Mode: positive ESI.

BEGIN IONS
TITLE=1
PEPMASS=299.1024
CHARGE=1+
299.103 95 precursor
281.092 70 C16H13N2O3+ loss of H2O
249.066 44 C15H9N2O2+ loss of CH6O2
239.081 39 C14H11N2O2+ loss of C2H4O2
222.078 11 C14H10N2O+•
221.071 7 C14H9N2O+ loss of C2H6O3
211.087 100 C13H11N2O+ loss of C3H4O3
207.102 4
202.123 6
185.071 6 C11H9N2O+
END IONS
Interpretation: Likely formula C16H14N2O4 ([M+H]+, ion C16H15N2O4+). RT 7.4 min.
Structure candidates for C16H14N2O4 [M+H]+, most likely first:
- 15% COC(=O)C(O)CC(=O)c1nccc2c1[nH]c1ccccc12 (in silico)
- 85% other

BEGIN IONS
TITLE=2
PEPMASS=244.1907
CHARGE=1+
227.164 49 C13H23O3+ loss of NH3
209.154 100 C13H21O2+ loss of H2O + NH3
191.143 29 C13H19O+ loss of 2 H2O + NH3
173.133 47 C13H17+ loss of H9NO3
163.148 12 C12H19+ loss of CH7NO3
149.133 10 C11H17+ loss of C2H9NO3
133.101 42 C10H13+
131.086 9 C10H11+
125.096 11 C8H13O+
81.070 9 C6H9+
END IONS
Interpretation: The ion is C13H26NO3+. RT 7.8 min.

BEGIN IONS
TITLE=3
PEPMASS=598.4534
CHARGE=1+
598.454 100 precursor
485.370 12 C25H49N4O5+
372.286 8 C19H38N3O4+
322.249 7 C18H32N3O2+
259.202 6 C13H27N2O3+
242.175 12 C13H24NO3+
227.175 6 C12H23N2O2+
209.165 10 C12H21N2O+
114.092 19 C6H12NO+
96.081 6 C6H10N+
END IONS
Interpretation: Likely formula C31H59N5O6 ([M+H]+, ion C31H60N5O6+). RT 7.6 min.
Structure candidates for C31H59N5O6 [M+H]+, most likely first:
- 18% COC(=O)CCCCCNC(=O)CCCCCNC(=O)CCCCCNC(=O)CCCCCNC(=O)CCCCCN (in silico)
- 82% other

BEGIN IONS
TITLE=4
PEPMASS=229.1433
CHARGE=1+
215.128 100 C11H19O4+ loss of CH2
197.117 8 C11H17O3+ loss of CH4O
179.107 27 C11H15O2+ loss of CH6O2
161.096 24 C11H13O+ loss of CH8O3
151.112 49 C10H15O+ loss of C2H6O3
133.101 95 C10H13+ loss of C2H8O4
109.102 17 C8H13+
107.086 9 C8H11+
105.070 10 C8H9+
91.055 17 C7H7+
END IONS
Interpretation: Likely formula C12H20O4 ([M+H]+, ion C12H21O4+). RT 7.6 min.

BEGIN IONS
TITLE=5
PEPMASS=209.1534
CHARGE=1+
209.153 41 precursor
191.142 39
173.133 89 C13H17+ loss of 2 H2O
149.132 31 C11H17+ loss of C2H4O2
133.101 100 C10H13+ loss of C3H8O2
125.096 35 C8H13O+ loss of C5H8O
107.086 40 C8H11+
97.065 38 C6H9O+
93.070 38 C7H9+
91.055 30 C7H7+
END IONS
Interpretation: The ion is C13H21O2+. Possibly formed in the source. RT 7.8 min.

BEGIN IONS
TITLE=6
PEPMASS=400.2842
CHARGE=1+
400.286 92 precursor
382.274 100 C25H36NO2+ loss of H2O
364.263 25 C25H34NO+ loss of 2 H2O
160.112 19 C11H14N+
159.117 12 C12H15+
145.101 14 C11H13+
119.086 17 C9H11+
105.070 15 C8H9+
94.066 32 C6H8N+
81.070 12 C6H9+
END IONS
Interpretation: Likely formula C25H37NO3 ([M+H]+, ion C25H38NO3+). RT 7.6 min.

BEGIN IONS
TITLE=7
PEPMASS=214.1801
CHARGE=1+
214.180 100 precursor
197.154 15 C12H21O2+ loss of NH3
182.154 28 C11H20NO+ loss of CH4O
165.127 16 C11H17O+ loss of CH7NO
147.117 27 C11H15+ loss of CH9NO2
123.117 15 C9H15+ loss of C3H9NO2
119.086 21 C9H11+ loss of C3H13NO2
105.070 13 C8H9+
95.086 16 C7H11+
81.071 42 C6H9+
END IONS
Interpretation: The ion is C12H24NO2+. RT 7.3 min.

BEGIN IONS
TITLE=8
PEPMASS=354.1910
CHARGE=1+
354.191 100 precursor
337.165 19 C18H25O6+ loss of NH3
294.170 64 C16H24NO4+ loss of C2H4O2
262.144 17 C15H20NO3+ loss of C3H8O3
234.149 15 C14H20NO2+
203.107 15 C13H15O2+
202.123 23 C13H16NO+
95.086 31 C7H11+
88.040 35 C3H6NO2+
80.050 20 C5H6N+
END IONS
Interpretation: The ion is C18H28NO6+. RT 7.7 min.

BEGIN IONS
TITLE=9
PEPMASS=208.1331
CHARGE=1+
208.133 100 precursor
176.107 98 C11H14NO+ loss of CH4O
149.060 8 C9H9O2+ loss of C3H9N
148.112 39 C10H14N+ loss of C2H4O2
END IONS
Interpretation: The ion is C12H18NO2+. RT 7.2 min.

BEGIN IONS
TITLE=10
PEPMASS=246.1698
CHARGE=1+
229.143 12 C12H21O4+ loss of NH3
215.128 100 C11H19O4+ loss of CH5N
211.133 4 C12H19O3+ loss of H2O + NH3
197.117 8 C11H17O3+ loss of CH7NO
179.107 14 C11H15O2+ loss of CH9NO2
161.096 9 C11H13O+ loss of CH11NO3
151.112 22 C10H15O+ loss of C2H9NO3
133.101 39 C10H13+
109.102 6 C8H13+
91.055 5 C7H7+
END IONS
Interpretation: The ion is C12H24NO4+. RT 7.6 min.

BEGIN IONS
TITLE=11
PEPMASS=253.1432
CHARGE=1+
253.143 86 precursor
221.118 21 C13H17O3+ loss of CH4O
211.133 100 C12H19O3+ loss of C2H2O
193.122 17 C12H17O2+ loss of C2H4O2
179.107 19 C11H15O2+ loss of C3H6O2
175.112 17 C12H15O+ loss of C2H6O3
129.055 24 C6H9O3+
127.039 53 C6H7O3+
125.097 19 C8H13O+
107.086 25 C8H11+
END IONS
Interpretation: The ion is C14H21O4+. RT 7.6 min.

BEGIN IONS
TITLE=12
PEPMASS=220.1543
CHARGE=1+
203.128 7 C10H19O4+ loss of NH3
189.112 100 C9H17O4+ loss of CH5N
188.107 7
171.101 4
157.086 22 C8H13O3+ loss of C2H9NO
143.107 11 C8H15O2+ loss of C2H7NO2
139.075 22 C8H11O2+ loss of C2H11NO2
129.091 3
111.081 32 C7H11O+
83.086 34 C6H11+
END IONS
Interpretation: Likely formula C10H18O4 ([M+NH4]+, ion C10H22NO4+). RT 7.9 min.
Structure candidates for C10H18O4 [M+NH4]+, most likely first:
- 43% Dimethyl suberate, COC(=O)CCCCCCC(=O)OC
- 4% COC(=O)CCCCCCCC(=O)O
- 3% Sebacic acid, O=C(O)CCCCCCCCC(=O)O
- 50% other

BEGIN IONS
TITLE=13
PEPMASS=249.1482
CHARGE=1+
249.150 29 precursor
217.105 24
207.138 11 C13H19O2+ loss of C2H2O
203.107 9 C13H15O2+ loss of C2H6O
189.127 9
189.091 12 C12H13O2+ loss of C3H8O
175.076 9 C11H11O2+ loss of C4H10O
153.091 8 C9H13O2+ loss of C6H8O
111.081 12 C7H11O+
95.050 100 C6H7O+
END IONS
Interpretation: The ion is C15H21O3+. RT 7.2 min.

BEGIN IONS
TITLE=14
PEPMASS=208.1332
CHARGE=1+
208.134 100 precursor
176.107 10 C11H14NO+ loss of CH4O
166.098 2
165.078 2 C9H11NO2+•
149.071 4
149.060 8 C9H9O2+ loss of C3H9N
127.149 1
111.092 2
END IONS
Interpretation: The ion is C12H18NO2+. RT 7.7 min.

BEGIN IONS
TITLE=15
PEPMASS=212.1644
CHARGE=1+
212.165 100 precursor
184.170 12 C11H22NO+ loss of CO
167.143 15 C11H19O+ loss of CH3NO
166.159 59 C11H20N+ loss of CH2O2
149.133 49 C11H17+ loss of CH5NO2
111.081 10 C7H11O+
107.086 16 C8H11+
93.070 19 C7H9+
83.086 26 C6H11+
81.071 19 C6H9+
END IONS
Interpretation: The ion is C12H22NO2+. RT 7.9 min.

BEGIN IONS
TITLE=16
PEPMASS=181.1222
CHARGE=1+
181.122 100 precursor
163.112 15 C11H15O+ loss of H2O
145.101 4 C11H13+ loss of 2 H2O
139.075 4 C8H11O2+ loss of C3H6
135.117 20 C10H15+ loss of CH2O2
123.080 2 C8H11O+ loss of C3H6O
121.101 7 C9H13+ loss of C2H4O2
107.086 10 C8H11+ loss of C3H6O2
95.086 6 C7H11+ loss of C4H6O2
93.070 4 C7H9+ loss of C4H8O2
END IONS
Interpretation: Neutral formula C11H16O2 ([M+H]+); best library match Dihydroactinidiolide, SMILES CC1(C)CCCC2(C)OC(=O)C=C12. RT 7.5 min.

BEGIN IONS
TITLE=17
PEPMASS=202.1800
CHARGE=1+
202.180 14 precursor
185.154 100 C11H21O2+ loss of NH3
149.133 20 C11H17+ loss of 2 H2O + NH3
121.101 5 C9H13+ loss of C2H11NO2
109.102 25 C8H13+ loss of C3H11NO2
107.086 9 C8H11+ loss of C3H13NO2
102.092 6
93.070 7 C7H9+
85.065 8 C5H9O+
81.071 5 C6H9+
END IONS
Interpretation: The ion is C11H24NO2+. RT 7.2 min.

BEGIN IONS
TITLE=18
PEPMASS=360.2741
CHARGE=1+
342.264 78 C19H36NO4+ loss of H2O
324.253 46 C19H34NO3+ loss of 2 H2O
190.144 56 C9H20NO3+
172.133 56 C9H18NO2+
158.118 100 C8H16NO2+
155.107 20 C9H15O2+
140.107 59 C8H14NO+
123.081 21 C8H11O+
100.113 15 C6H14N+
95.086 35 C7H11+
END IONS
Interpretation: Likely formula C19H37NO5 ([M+H]+, ion C19H38NO5+). RT 7.2 min.

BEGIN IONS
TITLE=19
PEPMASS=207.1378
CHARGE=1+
207.138 51 precursor
151.076 4 C9H11O2+ loss of C4H8
149.097 5 C10H13O+ loss of C3H6O
147.116 3
147.080 3
123.117 39 C9H15+ loss of C4H4O2
119.086 4
85.029 100 C4H5O2+
END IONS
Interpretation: The ion is C13H19O2+. RT 7.6 min.

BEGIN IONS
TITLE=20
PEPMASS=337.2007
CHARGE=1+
337.201 100 precursor
305.175 9 C18H25O4+ loss of CH4O
235.133 73 C14H19O3+
217.123 6 C14H17O2+
207.138 16 C13H19O2+
189.127 9 C13H17O+
175.112 5 C12H15O+
151.075 36 C9H11O2+
129.055 5 C6H9O3+
97.029 22 C5H5O2+
END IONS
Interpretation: The ion is C19H29O5+. RT 7.3 min.

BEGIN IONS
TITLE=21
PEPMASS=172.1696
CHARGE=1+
172.170 100 precursor
148.977 16
130.967 1
130.159 17 C8H20N+ loss of C2H2O
116.107 18 C6H14NO+ loss of C4H8
END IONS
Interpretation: Likely formula C10H21NO ([M+H]+, ion C10H22NO+). RT 7.9 min.
Structure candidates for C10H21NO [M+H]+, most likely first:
- 17% N,N-Dibutylacetamide, CCCCN(CCCC)C(C)=O
- 83% other

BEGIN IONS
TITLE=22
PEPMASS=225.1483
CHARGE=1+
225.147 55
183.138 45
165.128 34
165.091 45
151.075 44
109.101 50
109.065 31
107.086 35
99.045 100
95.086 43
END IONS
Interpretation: No annotation. RT 7.4 min.

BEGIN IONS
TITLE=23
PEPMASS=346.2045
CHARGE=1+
346.204 58 precursor
328.194 21 C17H30NO3S+ loss of H2O
298.201 43 C16H28NO4+ loss of CH4S
194.085 73 C7H16NO3S+
176.074 100 C7H14NO2S+
159.047 7 C7H11O2S+
158.064 30 C7H12NOS+
135.117 6 C10H15+
128.071 19 C6H10NO2+
110.060 31 C6H8NO+
END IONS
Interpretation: Ion formula probably C17H32NO4S+. RT 7.8 min.

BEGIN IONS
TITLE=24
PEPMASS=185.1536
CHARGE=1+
185.154 65 precursor
149.133 43 C11H17+ loss of 2 H2O
123.117 14 C9H15+ loss of C2H6O2
121.101 18 C9H13+ loss of C2H8O2
109.102 100 C8H13+ loss of C3H8O2
107.086 37 C8H11+ loss of C3H10O2
93.070 34 C7H9+ loss of C4H12O2
85.065 23 C5H9O+
83.086 14 C6H11+
81.071 26 C6H9+
END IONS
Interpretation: The ion is C11H21O2+. RT 7.2 min.

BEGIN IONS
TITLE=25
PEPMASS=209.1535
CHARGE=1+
209.154 59 precursor
191.143 45 C13H19O+ loss of H2O
177.091 34
149.133 100 C11H17+ loss of C2H4O2
149.096 48 C10H13O+ loss of C3H8O
135.081 26 C9H11O+ loss of C4H10O
133.101 55 C10H13+ loss of C3H8O2
123.080 24 C8H11O+ loss of C5H10O
107.086 29 C8H11+
93.071 26 C7H9+
END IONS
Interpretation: The ion is C13H21O2+. RT 7.3 min.

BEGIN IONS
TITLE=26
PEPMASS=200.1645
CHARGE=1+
183.138 17 C11H19O2+ loss of NH3
165.127 40 C11H17O+ loss of H2O + NH3
147.117 51 C11H15+ loss of 2 H2O + NH3
123.117 15 C9H15+ loss of C2H7NO2
121.101 11 C9H13+ loss of C2H9NO2
119.086 12 C9H11+ loss of C2H11NO2
105.070 12 C8H9+ loss of C3H13NO2
95.086 100 C7H11+
85.065 51 C5H9O+
81.071 99 C6H9+
END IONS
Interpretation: The ion is C11H22NO2+. RT 7.2 min.

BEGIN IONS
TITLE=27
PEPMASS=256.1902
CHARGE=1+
256.190 11 precursor
224.165 100 C13H22NO2+ loss of CH4O
206.154 31 C13H20NO+ loss of CH6O2
193.123 4
164.107 9
161.096 5 C11H13O+ loss of C3H13NO2
133.101 3
133.086 3
119.086 3
89.060 5
END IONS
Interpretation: The ion is C14H26NO3+. RT 7.6 min.

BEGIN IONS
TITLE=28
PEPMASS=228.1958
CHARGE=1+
228.195 18 precursor
193.159 28 C13H21O+ loss of H2O + NH3
175.148 65 C13H19+ loss of 2 H2O + NH3
133.101 23 C10H13+ loss of C3H13NO2
119.086 17 C9H11+
109.102 61 C8H13+
97.102 31 C7H13+
95.086 100 C7H11+
83.086 35 C6H11+
81.071 44 C6H9+
END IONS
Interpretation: The ion is C13H26NO2+. RT 7.8 min.

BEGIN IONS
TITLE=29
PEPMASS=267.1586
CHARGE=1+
267.159 100 precursor
235.133 90 C14H19O3+ loss of CH4O
217.122 44 C14H17O2+ loss of CH6O2
207.138 90 C13H19O2+ loss of C2H4O2
193.122 30 C12H17O2+ loss of C3H6O2
189.127 21 C13H17O+ loss of C2H6O3
151.112 13 C10H15O+
123.080 15 C8H11O+
97.065 30 C6H9O+
93.070 15 C7H9+
END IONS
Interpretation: The ion is C15H23O4+. RT 7.3 min.

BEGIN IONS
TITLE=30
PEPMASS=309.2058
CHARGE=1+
155.107 100 C9H15O2+
113.096 47 C7H13O+
111.081 4
97.065 19 C6H9O+
95.086 10 C7H11+
END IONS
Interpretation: The ion is C18H29O4+. Likely class: Organooxygen compounds. RT 7.5 min.

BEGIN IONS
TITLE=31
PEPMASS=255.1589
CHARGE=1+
255.156 16
237.149 24 C14H21O3+ loss of H2O
219.138 100 C14H19O2+ loss of 2 H2O
201.127 39 C14H17O+ loss of 3 H2O
195.102 14 C11H15O3+ loss of C3H8O
183.116 16 C14H15+ loss of H8O4
173.133 16 C13H17+ loss of CH6O4
135.080 17 C9H11O+
119.086 28 C9H11+
97.065 17 C6H9O+
END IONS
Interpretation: Likely formula C14H22O4 ([M+H]+, ion C14H23O4+). RT 7.4 min.

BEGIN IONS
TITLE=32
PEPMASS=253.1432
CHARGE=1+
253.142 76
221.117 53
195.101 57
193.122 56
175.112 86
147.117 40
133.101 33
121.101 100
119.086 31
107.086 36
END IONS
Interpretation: No annotation. RT 7.3 min.

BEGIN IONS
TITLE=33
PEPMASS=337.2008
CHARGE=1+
337.201 100 precursor
305.175 11 C18H25O4+ loss of CH4O
235.133 79 C14H19O3+
217.122 5 C14H17O2+
207.138 13 C13H19O2+
189.127 9 C13H17O+
175.112 6 C12H15O+
151.076 31 C9H11O2+
129.055 6 C6H9O3+
97.029 23 C5H5O2+
END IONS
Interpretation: Likely formula C19H28O5 ([M+H]+, ion C19H29O5+). RT 7.7 min.

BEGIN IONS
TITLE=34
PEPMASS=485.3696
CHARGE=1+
485.370 100 precursor
372.286 16 C19H38N3O4+
355.259 9 C19H35N2O4+
259.202 13 C13H27N2O3+
242.175 22 C13H24NO3+
227.175 10 C12H23N2O2+
209.165 9 C12H21N2O+
146.118 6 C7H16NO2+
114.092 25 C6H12NO+
96.081 7 C6H10N+
END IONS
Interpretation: Likely formula C25H48N4O5 ([M+H]+, ion C25H49N4O5+). RT 7.4 min.
Structure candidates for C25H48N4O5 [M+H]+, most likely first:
- 21% COC(=O)CCCCCNC(=O)CCCCCNC(=O)CCCCCNC(=O)CCCCCN (in silico)
- 79% other

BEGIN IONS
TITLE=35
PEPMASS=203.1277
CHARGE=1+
189.112 65 C9H17O4+ loss of CH2
157.086 35 C8H13O3+ loss of C2H6O
143.107 15 C8H15O2+ loss of C2H4O2
139.075 33 C8H11O2+ loss of C2H8O2
129.091 8 C7H13O2+ loss of C3H6O2
125.096 4
111.081 79 C7H11O+ loss of C3H8O3
95.086 5 C7H11+
93.070 6 C7H9+
83.086 100 C6H11+
END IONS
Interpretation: Likely formula C10H18O4 ([M+H]+, ion C10H19O4+). Likely class: Fatty Acyls. RT 7.8 min.
Structure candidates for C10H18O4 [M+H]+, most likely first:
- 18% 8-ethoxy-8-oxooctanoic acid, CCOC(=O)CCCCCCC(=O)O
- 13% Dimethyl suberate, COC(=O)CCCCCCC(=O)OC
- 9% Sebacic acid, O=C(O)CCCCCCCCC(=O)O
- 8% COC(=O)CCCCCCCC(=O)O
- 52% other

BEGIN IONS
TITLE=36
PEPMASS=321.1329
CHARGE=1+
321.132 15 precursor
289.107 50 C16H17O5+ loss of CH4O
217.049 100 C12H9O4+
END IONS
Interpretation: Likely formula C17H20O6 ([M+H]+, ion C17H21O6+). RT 7.3 min.

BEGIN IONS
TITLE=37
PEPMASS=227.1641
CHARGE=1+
209.154 100 C13H21O2+ loss of H2O
191.143 44 C13H19O+ loss of 2 H2O
173.133 91 C13H17+ loss of 3 H2O
163.148 20 C12H19+ loss of CH2O2 + H2O
149.133 22 C11H17+ loss of C2H6O3
133.101 99 C10H13+ loss of C3H10O3
131.086 21 C10H11+ loss of C3H12O3
125.096 26 C8H13O+
107.086 24 C8H11+
81.071 26 C6H9+
END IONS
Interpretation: The ion is C13H23O3+. RT 7.8 min.

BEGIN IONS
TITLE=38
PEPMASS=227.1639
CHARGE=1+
209.154 100 C13H21O2+ loss of H2O
191.143 39 C13H19O+ loss of 2 H2O
173.133 25 C13H17+ loss of 3 H2O
163.148 32 C12H19+ loss of CH2O2 + H2O
149.133 63 C11H17+ loss of C2H6O3
149.096 20 C10H13O+ loss of C3H10O2
147.117 16 C11H15+ loss of C2H8O3
133.101 29 C10H13+ loss of C3H10O3
107.086 19 C8H11+
81.071 19 C6H9+
END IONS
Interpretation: The ion is C13H23O3+. RT 7.3 min.

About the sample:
Instrument: Q Exactive
Study design: Marine dissolved organic matter from surface seawater at a pier was analysed by two-dimensional LC-MS/MS. Fractions from the first-dimension separation and pooled samples were measured, with blanks for background.
Method: basic mobile phase
Run type: pooled QC
Data set: 2D-DOM I
